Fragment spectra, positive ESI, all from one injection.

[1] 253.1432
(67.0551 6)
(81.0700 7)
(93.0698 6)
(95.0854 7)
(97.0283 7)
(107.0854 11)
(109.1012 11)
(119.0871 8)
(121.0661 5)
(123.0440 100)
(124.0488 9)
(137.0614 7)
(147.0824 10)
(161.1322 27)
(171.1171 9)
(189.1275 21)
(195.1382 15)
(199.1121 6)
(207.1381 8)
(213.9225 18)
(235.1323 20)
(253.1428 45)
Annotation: Ion formula C14H21O4+; adduct and structure open. Retention time: 4.2 min.
Peaks:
- 67.0551 C5H7+
- 81.0700 C6H9+
- 93.0698 C7H9+
- 95.0854 C7H11+
- 97.0283 C5H5O2+
- 107.0854 C8H11+
- 109.1012 C8H13+
- 123.0440 C7H7O2+
- 161.1322 C12H17+
- 171.1171 C13H15+
- 189.1275 C13H17O+
- 195.1382 C12H19O2+
- 199.1121 C14H15O+
- 207.1381 C13H19O2+
- 235.1323 C14H19O3+
- 253.1428 precursor

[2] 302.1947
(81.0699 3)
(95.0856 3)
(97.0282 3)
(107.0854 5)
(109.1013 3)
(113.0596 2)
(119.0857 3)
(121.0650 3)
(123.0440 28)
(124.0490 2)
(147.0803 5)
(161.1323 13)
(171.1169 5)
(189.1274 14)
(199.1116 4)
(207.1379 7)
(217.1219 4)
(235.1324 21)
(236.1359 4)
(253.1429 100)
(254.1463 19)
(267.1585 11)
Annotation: Ion C15H28NO5+, likely [M+NH4]+ of C15H24O5; structure open. Retention time: 4.2 min.
Peaks:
- 107.0854 C8H11+
- 123.0440 C7H7O2+
- 147.0803 C10H11O+
- 161.1323 C12H17+
- 171.1169 C13H15+
- 189.1274 C13H17O+
- 207.1379 C13H19O2+
- 235.1324 C14H19O3+
- 253.1429 C14H21O4+
- 267.1585 C15H23O4+

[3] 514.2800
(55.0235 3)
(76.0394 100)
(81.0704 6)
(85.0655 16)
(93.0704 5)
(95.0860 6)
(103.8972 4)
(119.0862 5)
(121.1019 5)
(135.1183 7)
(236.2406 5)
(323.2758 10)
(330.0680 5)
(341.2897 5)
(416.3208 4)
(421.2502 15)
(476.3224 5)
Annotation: C26H43NO7S, seen as [M+H]+; assigned to Sulfoglycolithocholic acid, CC(CCC(=O)NCC(=O)O)C1CCC2C3CCC4CC(OS(=O)(=O)O)CCC4(C)C3CCC12C. Class: Steroids and steroid derivatives. Retention time: 4.2 min.
Ranked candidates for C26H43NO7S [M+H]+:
- Sulfoglycolithocholic acid, CC(CCC(=O)NCC(=O)O)C1CCC2C3CCC4CC(OS(=O)(=O)O)CCC4(C)C3CCC12C, p=0.91
- none of these, p=0.09
Peaks:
- 76.0394 C2H6NO2+
- 81.0704 C6H9+
- 85.0655 C5H9O+
- 93.0704 C7H9+
- 95.0860 C7H11+
- 119.0862 C9H11+
- 121.1019 C9H13+
- 323.2758 C21H39S+
- 341.2897 C21H41OS+

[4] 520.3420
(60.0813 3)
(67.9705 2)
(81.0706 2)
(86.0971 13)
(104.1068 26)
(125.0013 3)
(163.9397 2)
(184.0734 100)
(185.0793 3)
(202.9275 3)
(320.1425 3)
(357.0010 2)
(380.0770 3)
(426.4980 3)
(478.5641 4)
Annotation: Level 3: LPC 18:2 | C26H50NO7P | [M+H]+. Retention time: 4.2 min.
Peaks:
- 86.0971 C5H12N+
- 104.1068 C5H14NO+
- 184.0734 C5H15NO4P+

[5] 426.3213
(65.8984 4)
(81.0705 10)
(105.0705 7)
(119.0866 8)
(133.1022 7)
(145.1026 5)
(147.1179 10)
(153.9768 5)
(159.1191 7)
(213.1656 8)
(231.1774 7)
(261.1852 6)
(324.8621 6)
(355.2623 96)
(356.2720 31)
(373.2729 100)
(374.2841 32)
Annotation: C24H40O5, [M+NH4]+: cholic acid or an isomer (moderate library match). CC(CCC(=O)O)C1CCC2C3C(O)CC4CC(O)CCC4(C)C3CC(O)C12C. Retention time: 4.2 min.
Peaks:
- 81.0705 C6H9+
- 105.0705 C8H9+
- 119.0866 C9H11+
- 133.1022 C10H13+
- 147.1179 C11H15+
- 355.2623 C24H35O2+
- 356.2720 C24H36O2+•
- 373.2729 C24H37O3+

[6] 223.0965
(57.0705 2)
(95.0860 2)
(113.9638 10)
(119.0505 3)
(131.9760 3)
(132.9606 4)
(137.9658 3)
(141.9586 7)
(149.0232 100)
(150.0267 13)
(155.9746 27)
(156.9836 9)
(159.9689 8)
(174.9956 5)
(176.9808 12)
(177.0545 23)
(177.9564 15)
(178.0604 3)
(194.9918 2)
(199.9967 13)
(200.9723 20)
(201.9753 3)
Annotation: C12H14O4, seen as [M+H]+; assigned to Diethyl phthalate, CCOC(=O)c1ccccc1C(=O)OCC. Retention time: 4.2 min.
Ranked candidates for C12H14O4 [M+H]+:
- Diethyl phthalate, CCOC(=O)c1ccccc1C(=O)OCC, p=0.92
- none of these, p=0.08
Peaks:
- 149.0232 C8H5O3+
- 177.0545 C10H9O3+

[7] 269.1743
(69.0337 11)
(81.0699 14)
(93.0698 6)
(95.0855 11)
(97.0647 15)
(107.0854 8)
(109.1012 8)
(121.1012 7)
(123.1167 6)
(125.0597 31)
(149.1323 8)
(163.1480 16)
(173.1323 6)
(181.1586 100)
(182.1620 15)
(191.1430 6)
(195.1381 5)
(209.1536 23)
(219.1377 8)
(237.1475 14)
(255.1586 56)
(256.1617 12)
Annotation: Ion C15H25O4+, likely [M+H]+ of C15H24O4; structure open. Retention time: 4.3 min.
Peaks:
- 69.0337 C4H5O+
- 81.0699 C6H9+
- 93.0698 C7H9+
- 95.0855 C7H11+
- 97.0647 C6H9O+
- 107.0854 C8H11+
- 109.1012 C8H13+
- 121.1012 C9H13+
- 123.1167 C9H15+
- 125.0597 C7H9O2+
- 149.1323 C11H17+
- 163.1480 C12H19+
- 173.1323 C13H17+
- 181.1586 C12H21O+
- 191.1430 C13H19O+
- 195.1381 C12H19O2+
- 209.1536 C13H21O2+
- 219.1377 C14H19O2+
- 237.1475 C14H21O3+
- 255.1586 C14H23O4+

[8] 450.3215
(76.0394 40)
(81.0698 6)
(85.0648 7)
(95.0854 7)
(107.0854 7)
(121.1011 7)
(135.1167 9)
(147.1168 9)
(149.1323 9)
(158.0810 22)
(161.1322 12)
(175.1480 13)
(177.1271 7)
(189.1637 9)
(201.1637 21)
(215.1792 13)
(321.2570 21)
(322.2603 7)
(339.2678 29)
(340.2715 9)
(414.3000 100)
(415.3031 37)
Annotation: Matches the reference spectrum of Glycoursodeoxycholic acid. Formula C26H43NO5, ion [M+H]+, structure CC(CCC(=O)NCC(=O)O)C1CCC2C3C(O)CC4CC(O)CCC4(C)C3CCC12C. Retention time: 4.4 min.
Peaks:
- 76.0394 C2H6NO2+
- 81.0698 C6H9+
- 85.0648 C5H9O+
- 95.0854 C7H11+
- 107.0854 C8H11+
- 121.1011 C9H13+
- 135.1167 C10H15+
- 147.1168 C11H15+
- 149.1323 C11H17+
- 158.0810 C7H12NO3+ (*C(C)CCC(=O)NCC(=O)O)
- 161.1322 C12H17+
- 175.1480 C13H19+
- 177.1271 C12H17O+
- 189.1637 C14H21+
- 201.1637 C15H21+
- 215.1792 C16H23+
- 321.2570 C24H33+
- 339.2678 C24H35O+
- 414.3000 C26H40NO3+

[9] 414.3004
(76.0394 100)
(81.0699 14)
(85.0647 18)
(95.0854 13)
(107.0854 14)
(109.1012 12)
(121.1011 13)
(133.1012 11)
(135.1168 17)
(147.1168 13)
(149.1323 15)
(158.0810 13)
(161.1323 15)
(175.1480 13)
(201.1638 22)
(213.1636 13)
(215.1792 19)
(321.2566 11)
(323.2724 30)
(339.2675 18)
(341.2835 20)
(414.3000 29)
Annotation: Ion formula C26H40NO3+; adduct and structure open. Possibly formed in the source. Retention time: 4.4 min.
Peaks:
- 76.0394 C2H6NO2+
- 81.0699 C6H9+
- 85.0647 C5H9O+
- 95.0854 C7H11+
- 107.0854 C8H11+
- 109.1012 C8H13+
- 121.1011 C9H13+
- 133.1012 C10H13+
- 135.1168 C10H15+
- 147.1168 C11H15+
- 149.1323 C11H17+
- 158.0810 C7H12NO3+
- 161.1323 C12H17+
- 175.1480 C13H19+
- 201.1638 C15H21+
- 213.1636 C16H21+
- 215.1792 C16H23+
- 321.2566 C24H33+
- 323.2724 C24H35+
- 339.2675 C24H35O+
- 341.2835 C24H37O+
- 414.3000 precursor

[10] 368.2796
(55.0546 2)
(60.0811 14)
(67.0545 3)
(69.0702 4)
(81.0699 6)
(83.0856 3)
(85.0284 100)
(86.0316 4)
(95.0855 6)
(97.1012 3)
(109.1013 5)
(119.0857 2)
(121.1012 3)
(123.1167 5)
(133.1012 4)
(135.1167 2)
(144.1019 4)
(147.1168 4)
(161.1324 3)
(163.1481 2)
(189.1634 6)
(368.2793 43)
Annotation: Ion formula C21H38NO4+; adduct and structure open. Retention time: 4.4 min.
Peaks:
- 60.0811 C3H10N+
- 81.0699 C6H9+
- 85.0284 C4H5O2+
- 95.0855 C7H11+
- 109.1013 C8H13+
- 123.1167 C9H15+
- 147.1168 C11H15+
- 189.1634 C14H21+
- 368.2793 precursor

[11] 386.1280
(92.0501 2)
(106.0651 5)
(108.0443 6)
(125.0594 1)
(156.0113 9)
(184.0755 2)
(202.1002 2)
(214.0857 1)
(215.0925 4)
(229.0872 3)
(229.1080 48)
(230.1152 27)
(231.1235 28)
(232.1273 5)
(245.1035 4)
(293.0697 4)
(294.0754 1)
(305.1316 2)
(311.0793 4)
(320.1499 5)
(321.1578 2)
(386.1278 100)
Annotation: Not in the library, but it fragments like Sulfapyrazole (Cc1cc(NS(=O)(=O)c2ccc(N)cc2)n(-c2ccccc2)n1) offset by +57.0215 = +C2H3NO. So [M+H]+ of C18H19N5O3S. The scaffold is a hypothesis. Retention time: 4.4 min.
Peaks:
- 92.0501 C6H6N+
- 106.0651 C7H8N+
- 108.0443 C6H6NO+
- 156.0113 C6H6NO2S+
- 215.0925 C11H11N4O+
- 229.1080 C12H13N4O+
- 230.1152 C12H14N4O+•
- 231.1235 C12H15N4O+
- 293.0697 C12H13N4O3S+
- 386.1278 precursor

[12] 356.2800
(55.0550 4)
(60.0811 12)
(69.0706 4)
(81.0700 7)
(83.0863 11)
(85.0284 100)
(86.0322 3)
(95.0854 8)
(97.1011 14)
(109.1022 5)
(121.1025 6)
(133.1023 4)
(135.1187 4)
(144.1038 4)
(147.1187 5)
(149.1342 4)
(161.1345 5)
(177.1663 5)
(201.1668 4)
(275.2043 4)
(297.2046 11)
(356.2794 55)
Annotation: Level 3: CAR 13:1 | C20H37NO4 | [M+H]+. Double-bond position and branching are not determined. Retention time: 4.4 min.
Peaks:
- 60.0811 C3H10N+
- 81.0700 C6H9+
- 83.0863 C6H11+
- 85.0284 C4H5O2+
- 95.0854 C7H11+
- 97.1011 C7H13+
- 109.1022 C8H13+
- 297.2046 C17H29O4+
- 356.2794 precursor

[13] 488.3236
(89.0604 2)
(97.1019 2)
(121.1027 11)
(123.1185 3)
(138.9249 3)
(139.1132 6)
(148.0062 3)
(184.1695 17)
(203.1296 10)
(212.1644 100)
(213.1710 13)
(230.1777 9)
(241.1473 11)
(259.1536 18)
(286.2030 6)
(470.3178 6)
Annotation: Unknown. Retention time: 4.4 min.

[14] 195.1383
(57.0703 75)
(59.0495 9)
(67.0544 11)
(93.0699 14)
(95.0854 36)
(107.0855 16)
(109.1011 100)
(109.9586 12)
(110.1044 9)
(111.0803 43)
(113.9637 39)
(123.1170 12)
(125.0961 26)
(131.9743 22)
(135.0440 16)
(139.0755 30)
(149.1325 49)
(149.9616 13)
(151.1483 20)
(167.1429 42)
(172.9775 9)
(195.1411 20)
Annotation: Ion formula C12H19O2+; adduct and structure open. Retention time: 4.5 min.
Peaks:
- 57.0703 C4H9+
- 59.0495 C3H7O+
- 67.0544 C5H7+
- 93.0699 C7H9+
- 95.0854 C7H11+
- 107.0855 C8H11+
- 109.1011 C8H13+
- 111.0803 C7H11O+
- 123.1170 C9H15+
- 125.0961 C8H13O+
- 139.0755 C8H11O2+
- 149.1325 C11H17+
- 151.1483 C11H19+
- 167.1429 C11H19O+

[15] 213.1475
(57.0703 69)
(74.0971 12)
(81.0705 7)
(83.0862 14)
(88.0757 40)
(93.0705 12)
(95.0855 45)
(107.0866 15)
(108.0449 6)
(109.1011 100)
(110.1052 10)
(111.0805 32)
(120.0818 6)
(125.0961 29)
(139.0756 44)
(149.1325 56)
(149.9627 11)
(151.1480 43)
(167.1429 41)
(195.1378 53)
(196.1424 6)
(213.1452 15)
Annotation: Ion C12H21O3+, likely [M+H]+ of C12H20O3; structure open. Retention time: 4.5 min.
Peaks:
- 57.0703 C4H9+
- 81.0705 C6H9+
- 83.0862 C6H11+
- 93.0705 C7H9+
- 95.0855 C7H11+
- 107.0866 C8H11+
- 109.1011 C8H13+
- 111.0805 C7H11O+
- 125.0961 C8H13O+
- 139.0756 C8H11O2+
- 149.1325 C11H17+
- 151.1480 C11H19+
- 167.1429 C11H19O+
- 195.1378 C12H19O2+

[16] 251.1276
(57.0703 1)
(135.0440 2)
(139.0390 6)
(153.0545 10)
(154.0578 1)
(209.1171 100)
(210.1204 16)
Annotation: Ion formula C14H19O4+; adduct and structure open. Retention time: 4.5 min.
Ranked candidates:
- CCCCCc1oc(CCC(=O)O)c(C(=O)O)c1C as [M+H-H2O]+, p=0.12
- (7-methoxy-2,2-dimethyl-3,4-dihydrochromen-6-yl) acetate, COc1cc2c(cc1OC(C)=O)CCC(C)(C)O2 as [M+H]+, p=0.10
- none of these, p=0.78
Peaks:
- 139.0390 C7H7O3+
- 153.0545 C8H9O3+
- 209.1171 C12H17O3+

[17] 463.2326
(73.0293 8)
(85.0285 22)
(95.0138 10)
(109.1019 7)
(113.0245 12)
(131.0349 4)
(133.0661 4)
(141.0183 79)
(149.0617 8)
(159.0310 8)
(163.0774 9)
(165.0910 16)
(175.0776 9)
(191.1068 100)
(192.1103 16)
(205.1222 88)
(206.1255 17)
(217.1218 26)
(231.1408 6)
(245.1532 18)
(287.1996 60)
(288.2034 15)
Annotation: Ion formula C25H35O8+; adduct and structure open. Retention time: 4.5 min.
Peaks:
- 73.0293 C3H5O2+
- 85.0285 C4H5O2+
- 95.0138 C5H3O2+
- 109.1019 C8H13+
- 131.0349 C5H7O4+
- 141.0183 C6H5O4+
- 165.0910 C10H13O2+
- 191.1068 C12H15O2+
- 205.1222 C13H17O2+
- 217.1218 C14H17O2+
- 245.1532 C16H21O2+
- 287.1996 C19H27O2+

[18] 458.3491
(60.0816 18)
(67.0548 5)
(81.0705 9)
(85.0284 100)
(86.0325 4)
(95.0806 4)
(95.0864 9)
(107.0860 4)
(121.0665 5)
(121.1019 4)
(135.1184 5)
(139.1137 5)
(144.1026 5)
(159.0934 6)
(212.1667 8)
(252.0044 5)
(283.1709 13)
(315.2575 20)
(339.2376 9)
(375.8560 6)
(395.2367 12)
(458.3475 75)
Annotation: Level 3: CAR 18:1;O2 | C25H47NO6 | [M+H]+. Only the carbons, unsaturation and extra oxygens of the chain are known. Retention time: 4.5 min.
Peaks:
- 60.0816 C3H10N+
- 67.0548 C5H7+
- 81.0705 C6H9+
- 85.0284 C4H5O2+
- 95.0864 C7H11+
- 121.1019 C9H13+
- 144.1026 C7H14NO2+
- 458.3475 precursor

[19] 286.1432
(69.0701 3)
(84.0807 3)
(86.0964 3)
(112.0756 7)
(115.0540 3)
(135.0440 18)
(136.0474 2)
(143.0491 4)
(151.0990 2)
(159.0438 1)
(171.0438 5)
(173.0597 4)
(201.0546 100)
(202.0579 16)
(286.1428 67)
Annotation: [M+H]+ of Piperine (C17H19NO3); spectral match. O=C(C=CC=Cc1ccc2c(c1)OCO2)N1CCCCC1 Isomers are not excluded. Retention time: 4.6 min.
Peaks:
- 69.0701 C5H9+
- 84.0807 C5H10N+ tetrahydropyridinium (piperidine type)
- 86.0964 C5H12N+ (*N1CCCCC1)
- 112.0756 C6H10NO+ (*C(=O)N1CCCCC1)
- 115.0540 C9H7+
- 135.0440 C8H7O2+
- 143.0491 C10H7O+
- 159.0438 C10H7O2+
- 171.0438 C11H7O2+
- 173.0597 C11H9O2+ (*C=CC=Cc1ccc2c(c1)OCO2)
- 201.0546 C12H9O3+ (*C(=O)C=CC=Cc1ccc2c(c1)OCO2)
- 286.1428 precursor

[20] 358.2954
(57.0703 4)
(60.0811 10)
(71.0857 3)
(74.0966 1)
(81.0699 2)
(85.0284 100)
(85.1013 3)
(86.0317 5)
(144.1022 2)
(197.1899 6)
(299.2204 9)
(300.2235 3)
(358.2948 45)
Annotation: Lipid: CAR 13:0 (C20H39NO4, [M+H]+). Retention time: 4.6 min.
Peaks:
- 60.0811 C3H10N+
- 85.0284 C4H5O2+
- 197.1899 C13H25O+
- 299.2204 C17H31O4+
- 358.2948 precursor

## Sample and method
Organism or sample type: Homo sapiens
MS platform: Q Exactive
Study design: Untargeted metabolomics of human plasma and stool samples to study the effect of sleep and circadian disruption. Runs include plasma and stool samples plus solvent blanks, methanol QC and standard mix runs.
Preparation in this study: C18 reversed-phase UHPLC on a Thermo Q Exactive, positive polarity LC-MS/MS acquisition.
Material: blood plasma
Method: C18 RP-UHPLC, positive mode, Q Exactive
Project: ONR HumanStudy
